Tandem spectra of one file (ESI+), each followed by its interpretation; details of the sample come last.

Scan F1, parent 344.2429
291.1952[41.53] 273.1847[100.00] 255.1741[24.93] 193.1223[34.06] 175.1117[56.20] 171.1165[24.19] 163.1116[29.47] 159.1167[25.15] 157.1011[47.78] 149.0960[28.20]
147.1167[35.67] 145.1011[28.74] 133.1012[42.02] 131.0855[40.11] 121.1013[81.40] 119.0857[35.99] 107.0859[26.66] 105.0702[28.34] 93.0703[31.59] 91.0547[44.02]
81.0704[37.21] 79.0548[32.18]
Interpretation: Ion C18H34NO5+, likely [M+NH4]+ of C18H30O5; structure open. Elutes at 6.5 min.
Assigned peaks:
- 79.0548 C6H7+
- 81.0704 C6H9+
- 91.0547 C7H7+
- 93.0703 C7H9+
- 105.0702 C8H9+
- 107.0859 C8H11+
- 119.0857 C9H11+
- 131.0855 C10H11+
- 133.1012 C10H13+
- 145.1011 C11H13+
- 147.1167 C11H15+
- 149.0960 C10H13O+
- 157.1011 C12H13+
- 159.1167 C12H15+
- 163.1116 C11H15O+
- 171.1165 C13H15+
- 175.1117 C12H15O+
- 255.1741 C18H23O+
- 273.1847 C18H25O2+
- 291.1952 C18H27O3+

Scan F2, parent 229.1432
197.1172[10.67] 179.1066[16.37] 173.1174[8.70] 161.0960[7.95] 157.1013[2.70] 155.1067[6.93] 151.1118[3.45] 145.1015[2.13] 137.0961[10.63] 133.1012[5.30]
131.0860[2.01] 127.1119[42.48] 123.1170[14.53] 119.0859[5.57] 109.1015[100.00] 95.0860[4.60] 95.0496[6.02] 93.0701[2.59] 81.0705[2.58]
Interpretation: Ion C12H21O4+, likely [M+H]+ of C12H20O4; structure open. Likely class: Keto acids and derivatives. Elutes at 6.6 min.
Assigned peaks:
- 95.0496 C6H7O+
- 95.0860 C7H11+
- 109.1015 C8H13+
- 119.0859 C9H11+
- 123.1170 C9H15+
- 127.1119 C8H15O+
- 133.1012 C10H13+
- 137.0961 C9H13O+
- 155.1067 C9H15O2+
- 161.0960 C11H13O+
- 173.1174 C9H17O3+
- 179.1066 C11H15O2+
- 197.1172 C11H17O3+

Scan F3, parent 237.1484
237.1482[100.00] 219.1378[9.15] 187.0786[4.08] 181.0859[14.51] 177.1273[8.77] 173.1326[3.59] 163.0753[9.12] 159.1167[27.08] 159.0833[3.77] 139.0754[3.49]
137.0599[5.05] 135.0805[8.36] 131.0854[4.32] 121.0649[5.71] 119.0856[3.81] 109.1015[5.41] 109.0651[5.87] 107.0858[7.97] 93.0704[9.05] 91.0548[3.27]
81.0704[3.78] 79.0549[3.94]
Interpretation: Ion C14H21O3+, likely [M+H]+ of C14H20O3; structure open. Elutes at 6.5 min.
Assigned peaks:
- 79.0549 C6H7+
- 81.0704 C6H9+
- 91.0548 C7H7+
- 93.0704 C7H9+
- 107.0858 C8H11+
- 109.0651 C7H9O+
- 109.1015 C8H13+
- 119.0856 C9H11+
- 121.0649 C8H9O+
- 131.0854 C10H11+
- 135.0805 C9H11O+
- 137.0599 C8H9O2+
- 139.0754 C8H11O2+
- 159.1167 C12H15+
- 163.0753 C10H11O2+
- 173.1326 C13H17+
- 177.1273 C12H17O+
- 181.0859 C10H13O3+
- 219.1378 C14H19O2+
- 237.1482 C14H21O3+ (precursor)

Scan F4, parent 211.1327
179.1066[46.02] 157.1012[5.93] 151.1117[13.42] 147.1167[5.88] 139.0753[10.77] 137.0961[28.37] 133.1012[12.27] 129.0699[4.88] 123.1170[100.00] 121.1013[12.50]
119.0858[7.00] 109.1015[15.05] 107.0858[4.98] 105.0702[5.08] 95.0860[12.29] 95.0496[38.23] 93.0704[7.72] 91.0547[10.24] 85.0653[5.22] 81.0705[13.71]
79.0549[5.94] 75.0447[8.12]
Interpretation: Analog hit: Methyl jasmonate | CCC=CCC1C(=O)CCC1CC(=O)OC | [M+H]+ | delta -14.0157 | -CH2. Likely C12H18O3, observed as [M+H]+. Treat the relationship as a lead only. Elutes at 6.5 min.
Assigned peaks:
- 79.0549 C6H7+
- 81.0705 C6H9+
- 85.0653 C5H9O+
- 91.0547 C7H7+
- 93.0704 C7H9+
- 95.0496 C6H7O+
- 95.0860 C7H11+
- 105.0702 C8H9+
- 107.0858 C8H11+
- 109.1015 C8H13+
- 119.0858 C9H11+
- 123.1170 C9H15+
- 133.1012 C10H13+
- 137.0961 C9H13O+
- 147.1167 C11H15+
- 151.1117 C10H15O+
- 179.1066 C11H15O2+

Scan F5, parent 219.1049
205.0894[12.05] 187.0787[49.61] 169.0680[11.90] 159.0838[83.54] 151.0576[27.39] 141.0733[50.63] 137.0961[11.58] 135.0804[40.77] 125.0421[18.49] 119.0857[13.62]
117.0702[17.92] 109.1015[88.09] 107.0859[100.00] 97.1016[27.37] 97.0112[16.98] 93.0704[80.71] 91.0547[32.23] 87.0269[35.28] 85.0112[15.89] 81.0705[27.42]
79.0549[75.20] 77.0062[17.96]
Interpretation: Ion C10H19O3S+, likely [M+H]+ of C10H18O3S; structure open. Elutes at 6.5 min.
Candidates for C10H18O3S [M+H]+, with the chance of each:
- COC(=O)CCCCCCCC=S=O (in silico) 0.07
- 10-oxo-10-sulfanyldecanoic acid, O=C(O)CCCCCCCCC(=O)S 0.03
- not listed 0.90
Assigned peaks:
- 77.0062 C2H5OS+
- 79.0549 C6H7+
- 81.0705 C6H9+
- 85.0112 C4H5S+
- 87.0269 C4H7S+
- 91.0547 C7H7+
- 93.0704 C7H9+
- 97.0112 C5H5S+
- 97.1016 C7H13+
- 107.0859 C8H11+
- 109.1015 C8H13+
- 117.0702 C9H9+
- 119.0857 C9H11+
- 125.0421 C7H9S+
- 135.0804 C9H11O+
- 137.0961 C9H13O+
- 141.0733 C8H13S+
- 151.0576 C9H11S+
- 159.0838 C8H15OS+
- 169.0680 C9H13OS+
- 187.0787 C9H15O2S+
- 205.0894 C9H17O3S+

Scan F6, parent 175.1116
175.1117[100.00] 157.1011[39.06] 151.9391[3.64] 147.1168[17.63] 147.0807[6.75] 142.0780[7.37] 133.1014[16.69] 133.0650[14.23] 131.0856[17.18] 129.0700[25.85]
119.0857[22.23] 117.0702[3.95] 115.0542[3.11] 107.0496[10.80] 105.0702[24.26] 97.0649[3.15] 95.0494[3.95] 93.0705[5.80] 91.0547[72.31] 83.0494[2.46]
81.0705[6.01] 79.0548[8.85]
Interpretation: Composition C12H15O+; not identified further. Elutes at 6.7 min.
Assigned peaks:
- 79.0548 C6H7+
- 81.0705 C6H9+
- 91.0547 C7H7+
- 93.0705 C7H9+
- 95.0494 C6H7O+
- 97.0649 C6H9O+
- 105.0702 C8H9+
- 107.0496 C7H7O+
- 115.0542 C9H7+
- 117.0702 C9H9+
- 119.0857 C9H11+
- 129.0700 C10H9+
- 131.0856 C10H11+
- 133.0650 C9H9O+
- 133.1014 C10H13+
- 142.0780 C11H10+•
- 147.0807 C10H11O+
- 147.1168 C11H15+
- 157.1011 C12H13+
- 175.1117 C12H15O+ (precursor)

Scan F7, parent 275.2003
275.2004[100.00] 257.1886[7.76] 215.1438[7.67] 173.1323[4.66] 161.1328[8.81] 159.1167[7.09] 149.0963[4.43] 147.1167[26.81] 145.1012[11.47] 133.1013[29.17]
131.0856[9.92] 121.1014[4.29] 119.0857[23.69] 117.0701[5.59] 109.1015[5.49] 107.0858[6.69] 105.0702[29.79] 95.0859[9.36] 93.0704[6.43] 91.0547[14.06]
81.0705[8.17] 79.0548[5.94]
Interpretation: Composition C18H27O2+; not identified further. Likely class: Fatty Acyls. Elutes at 6.3 min.
Assigned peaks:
- 79.0548 C6H7+
- 81.0705 C6H9+
- 91.0547 C7H7+
- 93.0704 C7H9+
- 95.0859 C7H11+
- 105.0702 C8H9+
- 107.0858 C8H11+
- 109.1015 C8H13+
- 117.0701 C9H9+
- 119.0857 C9H11+
- 131.0856 C10H11+
- 133.1013 C10H13+
- 145.1012 C11H13+
- 147.1167 C11H15+
- 149.0963 C10H13O+
- 159.1167 C12H15+
- 161.1328 C12H17+
- 173.1323 C13H17+
- 215.1438 C15H19O+
- 275.2004 C18H27O2+ (precursor)

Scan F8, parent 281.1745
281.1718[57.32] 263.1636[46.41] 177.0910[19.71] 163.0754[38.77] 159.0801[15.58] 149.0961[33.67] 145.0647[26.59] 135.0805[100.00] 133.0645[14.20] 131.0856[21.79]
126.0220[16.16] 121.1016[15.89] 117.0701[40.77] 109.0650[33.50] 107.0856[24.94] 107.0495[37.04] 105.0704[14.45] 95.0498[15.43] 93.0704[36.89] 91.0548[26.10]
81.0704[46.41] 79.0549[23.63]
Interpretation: Unknown. Elutes at 6.4 min.

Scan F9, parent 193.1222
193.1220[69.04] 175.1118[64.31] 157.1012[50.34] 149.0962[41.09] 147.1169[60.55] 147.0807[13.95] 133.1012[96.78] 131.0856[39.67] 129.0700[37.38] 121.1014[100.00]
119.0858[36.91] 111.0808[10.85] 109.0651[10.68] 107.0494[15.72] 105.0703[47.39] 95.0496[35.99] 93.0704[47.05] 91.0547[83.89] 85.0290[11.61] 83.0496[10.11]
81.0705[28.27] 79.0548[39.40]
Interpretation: Composition C12H17O2+; not identified further. Elutes at 6.6 min.
Assigned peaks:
- 79.0548 C6H7+
- 81.0705 C6H9+
- 83.0496 C5H7O+
- 85.0290 C4H5O2+
- 91.0547 C7H7+
- 93.0704 C7H9+
- 95.0496 C6H7O+
- 105.0703 C8H9+
- 107.0494 C7H7O+
- 109.0651 C7H9O+
- 111.0808 C7H11O+
- 119.0858 C9H11+
- 129.0700 C10H9+
- 131.0856 C10H11+
- 133.1012 C10H13+
- 147.0807 C10H11O+
- 147.1169 C11H15+
- 149.0962 C10H13O+
- 157.1012 C12H13+
- 175.1118 C12H15O+
- 193.1220 C12H17O2+ (precursor)

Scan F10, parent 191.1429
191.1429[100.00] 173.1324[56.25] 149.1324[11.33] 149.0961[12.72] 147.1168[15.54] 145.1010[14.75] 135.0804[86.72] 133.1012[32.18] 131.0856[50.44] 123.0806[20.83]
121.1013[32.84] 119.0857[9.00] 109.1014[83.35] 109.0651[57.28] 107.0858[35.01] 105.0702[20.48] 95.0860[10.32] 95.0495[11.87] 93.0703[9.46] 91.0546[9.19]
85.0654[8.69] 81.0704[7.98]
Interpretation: Composition C13H19O+; not identified further. Elutes at 6.3 min.
Assigned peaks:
- 81.0704 C6H9+
- 85.0654 C5H9O+
- 91.0546 C7H7+
- 93.0703 C7H9+
- 95.0495 C6H7O+
- 95.0860 C7H11+
- 105.0702 C8H9+
- 107.0858 C8H11+
- 109.0651 C7H9O+
- 109.1014 C8H13+
- 119.0857 C9H11+
- 123.0806 C8H11O+
- 131.0856 C10H11+
- 133.1012 C10H13+
- 135.0804 C9H11O+
- 145.1010 C11H13+
- 147.1168 C11H15+
- 149.0961 C10H13O+
- 149.1324 C11H17+
- 173.1324 C13H17+
- 191.1429 C13H19O+ (precursor)

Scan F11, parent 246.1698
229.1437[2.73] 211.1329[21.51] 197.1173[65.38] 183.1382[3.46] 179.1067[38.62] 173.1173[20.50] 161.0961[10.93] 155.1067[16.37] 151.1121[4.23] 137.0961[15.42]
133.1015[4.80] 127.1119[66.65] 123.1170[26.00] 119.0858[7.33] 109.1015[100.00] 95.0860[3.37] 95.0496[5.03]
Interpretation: Composition C12H24NO4+; not identified further. Likely class: Keto acids and derivatives. Elutes at 6.6 min.
Assigned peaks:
- 95.0496 C6H7O+
- 109.1015 C8H13+
- 119.0858 C9H11+
- 123.1170 C9H15+
- 127.1119 C8H15O+
- 133.1015 C10H13+
- 137.0961 C9H13O+
- 151.1121 C10H15O+
- 155.1067 C9H15O2+
- 161.0961 C11H13O+
- 173.1173 C9H17O3+
- 179.1067 C11H15O2+
- 197.1173 C11H17O3+
- 211.1329 C12H19O3+

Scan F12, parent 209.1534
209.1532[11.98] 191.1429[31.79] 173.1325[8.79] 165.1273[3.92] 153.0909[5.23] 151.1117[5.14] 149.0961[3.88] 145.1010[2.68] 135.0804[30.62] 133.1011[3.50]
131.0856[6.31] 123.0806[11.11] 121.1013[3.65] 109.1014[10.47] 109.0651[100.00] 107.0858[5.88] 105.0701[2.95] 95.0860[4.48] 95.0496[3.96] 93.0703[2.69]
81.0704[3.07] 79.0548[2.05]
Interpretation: Ion C13H21O2+, likely [M+H]+ of C13H20O2; structure open. Elutes at 6.3 min.
Assigned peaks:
- 95.0860 C7H11+
- 107.0858 C8H11+
- 109.0651 C7H9O+
- 109.1014 C8H13+
- 123.0806 C8H11O+
- 131.0856 C10H11+
- 135.0804 C9H11O+
- 151.1117 C10H15O+
- 153.0909 C9H13O2+
- 173.1325 C13H17+
- 191.1429 C13H19O+
- 209.1532 C13H21O2+ (precursor)

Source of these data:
Source given for the study: environmental samples
MS platform: Q Exactive
Preparation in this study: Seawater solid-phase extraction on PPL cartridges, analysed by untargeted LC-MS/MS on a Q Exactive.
Extract: PPL solid-phase extraction
Material: coastal sea water DOM
Data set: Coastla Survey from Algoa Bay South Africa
